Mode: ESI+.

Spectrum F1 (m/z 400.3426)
81.070 7 C6H9+
85.101 10 C6H13+
89.060 25
93.070 10 C7H9+
95.086 10 C7H11+
97.029 7 C5H5O2+
99.044 10 C5H7O2+
109.101 9 C8H13+
111.117 100 C8H15+
115.112 23 C7H15O+
121.101 18 C9H13+
123.117 7 C9H15+
125.060 8 C7H9O2+
129.127 90 C8H17O+
131.086 16 C10H11+
137.096 8 C9H13O+
139.075 80 C8H11O2+
149.096 35 C10H13O+
167.107 58 C10H15O2+
173.154 11 C10H21O2+
199.170 17 C12H23O2+
211.169 7 C13H23O2+
251.201 64
265.217 9
269.211 37 C16H29O3+
305.284 6 C21H37O+ (loss of C2H9NO3)
333.278 8 C22H37O2+ (loss of CH9NO2)
383.316 56 C23H43O4+ (loss of NH3)
-> Ion formula C23H46NO4+; adduct and structure open. tR 11.1 min.

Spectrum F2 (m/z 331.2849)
81.070 10 C6H9+
95.085 3
109.101 3
115.112 5 C7H15O+
117.091 3
123.117 6 C9H15+
141.127 13 C9H17O+
173.153 4
199.169 100 C12H23O2+
213.186 6
241.216 15 C15H29O2+ (loss of C4H10O2)
-> Likely formula C19H38O4 ([M+H]+, ion C19H39O4+). Likely class: Fatty Acyls. tR 11.5 min.

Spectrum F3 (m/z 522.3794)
81.070 25 C6H9+
93.070 14 C7H9+
95.086 57 C7H11+
97.065 25 C6H9O+
105.070 12 C8H9+
107.086 19 C8H11+
109.101 34 C8H13+
111.081 11 C7H11O+
114.055 12
116.071 15
119.086 13 C9H11+
121.101 11 C9H13+
123.081 16 C8H11O+
123.117 12 C9H15+
133.101 12 C10H13+
145.101 14 C11H13+
157.101 15 C12H13+
159.117 12 C12H15+
179.179 20 C13H23+
199.148 13 C15H19+
207.175 16 C14H23O+
209.133 15 C16H17+
227.143 17 C16H19O+
276.232 100 C18H30NO+
283.206 26 C20H27O+
304.227 16 C19H30NO2+
314.160 30 C15H24NO6+
316.176 72 C15H26NO6+
-> Ion formula C30H52NO6+; adduct and structure open. tR 11.2 min.

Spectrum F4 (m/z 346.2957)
81.070 26 C6H9+
83.086 15 C6H11+
93.070 12 C7H9+
95.086 16 C7H11+
97.101 9 C7H13+
103.039 10 C4H7O3+
107.085 18 C8H11+
109.101 15 C8H13+
111.117 20 C8H15+
121.101 41 C9H13+
123.117 8 C9H15+
135.081 8 C9H11O+
135.117 18 C10H15+
139.111 42 C9H15O+
149.132 14 C11H17+
153.127 8 C10H17O+
163.148 10 C12H19+
189.112 10 C9H17O4+
203.127 17 C10H19O4+
204.137 8
217.144 100 C11H21O4+
219.211 30 C16H27+
237.222 23 C16H29O+
247.206 23 C17H27O+ (loss of C2H13NO3)
269.246 22
279.232 11 C18H31O2+ (loss of CH9NO2)
315.254 49 C18H35O4+ (loss of CH5N)
-> Likely formula C19H36O4 ([M+NH4]+, ion C19H40NO4+). tR 11.3 min.

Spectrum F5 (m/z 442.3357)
81.070 64 C6H9+
83.086 43 C6H11+
93.070 22 C7H9+
95.086 77 C7H11+
97.065 11 C6H9O+
97.101 32 C7H13+
100.076 11 C5H10NO+
105.070 12 C8H9+
107.086 22 C8H11+
109.101 48 C8H13+
111.080 9 C7H11O+
111.117 26 C8H15+
114.091 11 C6H12NO+
119.086 19 C9H11+
121.101 26 C9H13+
123.117 30 C9H15+
133.101 23 C10H13+
135.117 27 C10H15+
137.133 16 C10H17+
147.117 19 C11H15+
149.133 13 C11H17+
161.133 16 C12H17+
175.148 13 C13H19+
301.289 43 C22H37+
319.299 100 C22H39O+
336.326 61 C22H42NO+
393.281 14 C24H41O2S+ (loss of CH7NO)
442.341 12
-> C25H48NO3S+ fits the precursor and fragments; [M+H]+ of C25H47NO3S. Structure not assigned. tR 11.4 min.

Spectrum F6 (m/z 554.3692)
81.070 8 C6H9+
93.070 3
95.086 21 C7H11+
97.065 16 C6H9O+
97.101 5 C7H13+
107.086 6 C8H11+
109.101 10 C8H13+
111.081 6 C7H11O+
114.055 7 C5H8NO2+
116.071 4 C5H10NO2+
121.101 4 C9H13+
123.080 8 C8H11O+
123.117 3
133.101 4
135.117 4
147.117 4
175.148 4
179.179 7 C13H23+
189.164 4 C14H21+
207.174 7 C14H23O+
210.185 4 C13H24NO+
228.196 8 C13H26NO2+
276.232 26 C18H30NO+
304.227 4 C19H30NO2+
309.243 4
314.160 17 C15H24NO6+
316.176 25 C15H26NO6+
522.343 100 C29H48NO7+ (loss of CH4O)
-> Likely formula C30H51NO8 ([M+H]+, ion C30H52NO8+). tR 11.5 min.

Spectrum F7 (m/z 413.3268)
81.070 76 C6H9+
83.049 19 C5H7O+
83.086 74 C6H11+
93.070 23 C7H9+
95.086 89 C7H11+
97.101 72 C7H13+
101.060 100 C5H9O2+
107.086 25 C8H11+
109.101 67 C8H13+
111.117 56 C8H15+
119.085 25 C9H11+
121.101 32 C9H13+
123.117 45 C9H15+
133.101 33 C10H13+
135.117 27 C10H15+
137.133 23 C10H17+
141.127 16 C9H17O+
147.117 36 C11H15+
149.132 18 C11H17+
151.112 19 C10H15O+
155.143 32 C10H19O+
161.132 33 C12H17+
243.195 93 C14H27O3+
245.227 65
263.237 54 C18H31O+
281.248 37 C18H33O2+
299.258 48 C18H35O3+
323.295 18 C21H39O2+ (loss of C3H6O3)
-> Likely formula C24H44O5 ([M+H]+, ion C24H45O5+). tR 11.4 min.

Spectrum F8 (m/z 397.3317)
81.034 7 C5H5O+
81.070 8 C6H9+
85.101 29 C6H13+
87.044 8 C4H7O2+
95.049 6 C6H7O+
95.086 25 C7H11+
97.065 6 C6H9O+
97.101 9 C7H13+
99.044 12 C5H7O2+
107.086 8 C8H11+
109.065 6 C7H9O+
109.101 24 C8H13+
111.117 7 C8H15+
115.112 21 C7H15O+
119.086 7 C9H11+
123.080 37 C8H11O+
123.117 13 C9H15+
137.096 9 C9H13O+
139.075 53 C8H11O2+
147.117 6 C11H15+
149.133 8 C11H17+
179.179 9 C13H23+
181.122 18 C11H17O2+
189.164 9 C14H21+
207.174 22 C14H23O+
225.185 14 C14H25O2+
265.216 100 C17H29O2+
283.226 40 C17H31O3+
-> Best ion formula, uncertain: C24H45O4+. tR 11.3 min.

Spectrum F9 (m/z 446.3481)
81.070 30 C6H9+
83.049 14 C5H7O+
83.086 17 C6H11+
93.070 12 C7H9+
95.086 43 C7H11+
97.065 13 C6H9O+
97.101 19 C7H13+
101.060 11 C5H9O2+
107.086 18 C8H11+
109.101 40 C8H13+
111.044 64 C6H7O2+
111.117 24 C8H15+
115.075 41 C6H11O2+
121.101 23 C9H13+
123.117 22 C9H15+
129.055 29 C6H9O3+
133.101 11 C10H13+
135.117 18 C10H15+
137.096 14 C9H13O+
139.112 18 C9H15O+
143.070 77 C7H11O3+
161.081 100 C7H13O4+
217.195 13 C16H25+
225.185 19 C14H25O2+
235.207 23 C16H27O+
243.196 13 C14H27O3+
259.190 17 C14H27O4+
311.258 13 C19H35O3+
-> Likely formula C24H44O6 ([M+NH4]+, ion C24H48NO6+). tR 11.4 min.

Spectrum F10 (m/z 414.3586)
75.044 20 C3H7O2+
81.070 29 C6H9+
93.070 21 C7H9+
95.086 64 C7H11+
105.070 20 C8H9+
109.101 58 C8H13+
111.080 22 C7H11O+
111.117 59 C8H15+
121.101 33 C9H13+
129.127 29 C8H17O+
135.117 23 C10H15+
137.096 22 C9H13O+
137.133 21 C10H17+
145.101 22 C11H13+
147.117 19 C11H15+
159.117 29 C12H15+
161.133 53 C12H17+
175.148 36 C13H19+
193.159 24 C13H21O+
201.164 92 C15H21+
210.185 100 C13H24NO+
219.139 19 C14H19O2+
219.174 72 C15H23O+
228.196 46 C13H26NO2+
237.185 21
265.215 31
347.295 26 C23H39O2+ (loss of CH9NO2)
365.307 22
-> Best ion formula, uncertain: C24H48NO4+. tR 11.3 min.

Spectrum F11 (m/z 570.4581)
81.070 2
83.086 3 C6H11+
85.101 15 C6H13+
87.044 4 C4H7O2+
89.060 100 C4H9O2+
95.086 3
97.101 4 C7H13+
107.086 2
109.101 3
111.117 4 C8H15+
113.132 2 C8H17+
117.091 5 C6H13O2+
133.086 55 C6H13O3+
177.112 20 C8H17O4+
183.211 2 C13H27+
221.138 3 C10H21O5+
271.263 7 C17H35O2+
283.175 2 C12H27O7+
315.290 4
327.202 2 C14H31O8+
371.227 6 C16H35O9+
553.432 8 C29H61O9+ (loss of NH3)
-> Level 3: related to the [M+NH4]+ ion of Polidocanol, CCCCCCCCCCCCOCCOCCOCCOCCOCCOCCOCCOCCOCCO, with -CH2O (-30.0106 Da). Formula C29H60O9, [M+NH4]+. The scaffold is a hypothesis. tR 11.1 min.

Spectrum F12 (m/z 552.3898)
81.070 30 C6H9+
89.060 100
93.070 23 C7H9+
95.086 23 C7H11+
105.070 32 C8H9+
107.086 27 C8H11+
109.101 33 C8H13+
119.086 29 C9H11+
131.086 28 C10H11+
143.086 41 C11H11+
145.101 35 C11H13+
145.122 31 C8H17O2+
155.086 40 C12H11+
157.101 41 C12H13+
159.117 31 C12H15+
169.101 42 C13H13+
171.117 34 C13H15+
181.101 25 C14H13+
183.117 44 C14H15+
195.117 23 C15H15+
197.133 64 C15H17+
207.117 28 C16H15+
211.148 34 C16H19+
221.133 24 C17H17+
225.128 33 C16H17O+
253.196 55 C19H25+
263.180 37 C20H23+
281.190 81 C20H25O+
-> Likely formula C31H50O7 ([M+NH4]+, ion C31H54NO7+). tR 11.2 min.

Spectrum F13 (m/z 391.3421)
83.086 3
85.101 18 C6H13+
89.060 100
97.101 4
107.070 6 C4H11O3+
133.086 39
151.097 6 C6H15O4+
177.112 6
195.123 21 C8H19O5+
391.341 6 C22H47O5+ (precursor)
-> Ion formula C22H47O5+; adduct and structure open. tR 11.4 min.

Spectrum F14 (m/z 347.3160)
83.086 2
85.101 17 C6H13+
89.060 100
97.101 2
107.070 5 C4H11O3+
133.086 19
151.097 32 C6H15O4+
-> Ion formula C20H43O4+; adduct and structure open. Likely class: Organooxygen compounds. tR 11.4 min.

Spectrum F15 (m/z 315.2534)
79.054 2
81.070 2
83.086 8 C6H11+
93.070 3
97.101 32 C7H13+
107.086 13 C8H11+
125.096 57 C8H13O+
135.080 13 C9H11O+
153.091 14 C9H13O2+
157.122 6 C9H17O2+
171.102 4 C9H15O3+
185.117 5 C10H17O3+
189.112 10 C9H17O4+
203.128 100 C10H19O4+
-> Likely formula C18H34O4 ([M+H]+, ion C18H35O4+). tR 11.2 min.

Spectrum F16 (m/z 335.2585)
81.070 3
93.070 2
95.086 5 C7H11+
107.086 5 C8H11+
109.101 8 C8H13+
119.086 3
121.101 5 C9H13+
123.117 2
133.101 6 C10H13+
135.081 2
135.117 8 C10H15+
137.096 3
145.101 3
147.117 6 C11H15+
149.096 2
149.132 3
151.112 2
159.117 2
161.133 3
163.112 7 C11H15O+
163.148 2
175.148 3
191.143 3
257.227 3
275.237 28 C19H31O+ (loss of C2H4O2)
285.221 3
285.258 4
303.232 100 C20H31O2+ (loss of CH4O)
-> Likely formula C21H34O3 ([M+H]+, ion C21H35O3+). tR 11.1 min.

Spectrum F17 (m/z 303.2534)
75.044 4 C3H7O2+
85.101 5 C6H13+
103.039 50 C4H7O3+
117.055 100 C5H9O3+
135.065 23 C5H11O4+
-> Likely formula C17H34O4 ([M+H]+, ion C17H35O4+). tR 11.2 min.

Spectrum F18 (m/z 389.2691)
149.023 100 C8H5O3+
167.034 13 C8H7O4+
-> Ion formula C24H37O4+; adduct and structure open. tR 11.2 min.
Possible structures for C24H36O4 [M+H]+ (probability): 2-O-(2-cyclohexylethyl) 1-O-octyl benzene-1,2-dicarboxylate, CCCCCCCCOC(=O)c1ccccc1C(=O)OCCC1CCCCC1: 12%; 2-O-(2-ethylcyclohexyl) 1-O-octyl benzene-1,2-dicarboxylate, CCCCCCCCOC(=O)c1ccccc1C(=O)OC1CCCCC1CC: 6%; CCCCC(CC)COC(=O)c1ccccc1C(=O)OCCC1CCCCC1: 6%; other: 76%

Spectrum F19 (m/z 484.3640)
81.070 14 C6H9+
83.086 7 C6H11+
87.044 11 C4H7O2+
91.054 19 C7H7+
93.070 6 C7H9+
95.049 9 C6H7O+
95.085 18 C7H11+
97.101 7 C7H13+
105.070 6 C8H9+
107.086 11 C8H11+
109.101 13 C8H13+
111.117 25 C8H15+
119.086 8 C9H11+
121.101 6 C9H13+
123.117 11 C9H15+
133.101 6 C10H13+
135.117 10 C10H15+
159.117 11 C12H15+
160.133 6 C8H18NO2+
199.169 7 C12H23O2+
201.127 7 C14H17O+
219.174 100 C15H23O+
233.154 8 C15H21O2+
245.226 7 C18H29+
249.206 7 C13H29O4+
263.237 6 C18H31O+
281.247 6 C18H33O2+
299.257 7
-> Best ion formula, uncertain: C27H50NO6+. tR 11.4 min.

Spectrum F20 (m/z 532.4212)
81.070 43 C6H9+
83.086 36 C6H11+
93.070 19 C7H9+
95.086 36 C7H11+
97.101 56 C7H13+
107.085 26 C8H11+
109.101 31 C8H13+
111.117 27 C8H15+
119.086 15 C9H11+
121.101 15 C9H13+
123.117 21 C9H15+
125.096 47 C8H13O+
133.101 21 C10H13+
135.080 14 C9H11O+
141.127 22 C9H17O+
147.117 16 C11H15+
149.132 15 C11H17+
153.091 18 C9H13O2+
161.133 13 C12H17+
175.148 12 C13H19+
179.143 12 C12H19O+
203.128 100 C10H19O4+
245.226 44 C18H29+
263.237 47 C18H31O+
281.247 21 C18H33O2+
299.258 82 C18H35O3+
313.274 20 C19H37O3+
497.384 49 C29H53O6+ (loss of H2O + NH3)
-> Likely formula C29H54O7 ([M+NH4]+, ion C29H58NO7+). tR 11.3 min.

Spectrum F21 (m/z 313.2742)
79.054 16 C6H7+
81.070 100 C6H9+
83.086 83 C6H11+
85.101 24 C6H13+
95.086 81 C7H11+
97.101 94 C7H13+
107.086 27 C8H11+
109.101 80 C8H13+
111.117 60 C8H15+
113.095 17 C7H13O+
119.085 15 C9H11+
121.101 22 C9H13+
123.117 57 C9H15+
125.132 20 C9H17+
133.101 29 C10H13+
135.116 17 C10H15+
137.132 20 C10H17+
141.127 62 C9H17O+
147.117 26 C11H15+
161.132 15
163.147 20
175.147 17
179.179 16 C13H23+
245.226 47 C18H29+ (loss of CH8O3)
253.251 21
263.238 30 C18H31O+ (loss of CH6O2)
281.245 19
299.258 77 C18H35O3+ (loss of CH2)
-> Ion formula C19H37O3+; adduct and structure open. tR 11.3 min.

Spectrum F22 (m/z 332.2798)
81.070 3
83.086 5 C6H11+
91.054 7 C7H7+
95.086 2
97.101 16 C7H13+
107.086 8 C8H11+
109.101 2
121.101 2
125.096 31 C8H13O+
135.080 9 C9H11O+
135.117 2
149.133 2
153.091 9 C9H13O2+
157.122 5 C9H17O2+
171.102 3
185.117 7
189.112 7 C9H17O4+
203.128 100 C10H19O4+
205.195 6 C15H25+
223.206 3
240.268 4 C16H34N+ (loss of C2H4O4)
301.237 12 C17H33O4+ (loss of CH5N)
-> Ion formula C18H38NO4+; adduct and structure open. tR 11.2 min.

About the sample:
Source given for the study: environmental samples
MS platform: Q Exactive
Preparation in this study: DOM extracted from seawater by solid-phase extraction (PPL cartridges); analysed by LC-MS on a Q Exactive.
Run details: material: coral reef seawater dissolved organic matter; extract: solid-phase extraction (PPL); setting: coral reef; method: Q Exactive LC-MS
Data set: DOM - Curacao Coral Reef
MassIVE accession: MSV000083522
